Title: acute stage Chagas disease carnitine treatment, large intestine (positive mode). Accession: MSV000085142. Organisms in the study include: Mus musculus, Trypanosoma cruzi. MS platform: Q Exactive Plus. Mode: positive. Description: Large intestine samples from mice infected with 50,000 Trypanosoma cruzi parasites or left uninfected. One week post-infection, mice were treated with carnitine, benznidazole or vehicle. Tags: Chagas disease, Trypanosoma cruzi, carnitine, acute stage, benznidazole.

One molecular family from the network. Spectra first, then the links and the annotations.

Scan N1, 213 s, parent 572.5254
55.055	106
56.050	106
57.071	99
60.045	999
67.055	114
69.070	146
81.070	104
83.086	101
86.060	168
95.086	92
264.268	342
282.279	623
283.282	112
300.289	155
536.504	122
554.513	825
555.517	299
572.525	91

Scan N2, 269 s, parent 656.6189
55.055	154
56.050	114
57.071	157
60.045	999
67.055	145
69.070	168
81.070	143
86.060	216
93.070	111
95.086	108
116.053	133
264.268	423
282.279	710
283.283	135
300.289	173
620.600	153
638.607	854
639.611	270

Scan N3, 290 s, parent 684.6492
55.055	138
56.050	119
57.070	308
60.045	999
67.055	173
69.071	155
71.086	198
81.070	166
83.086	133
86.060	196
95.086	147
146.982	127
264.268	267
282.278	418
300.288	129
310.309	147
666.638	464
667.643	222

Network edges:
N2 - N1: 84.094 (+C6H12)
N3 - N1: 112.124 (+C8H16)

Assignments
N1: C34H70NO5+; most likely C34H69NO5 as [M+H]+. No structure assigned. Class: Sphingolipids. Estimated probability 0.97.
N2: C40H82NO5+; most likely C40H81NO5 as [M+H]+. No structure assigned. Class: Sphingolipids. Estimated probability 0.97.
N3: C42H86NO5+; most likely C42H85NO5 as [M+H]+. No structure assigned. Class: Sphingolipids.
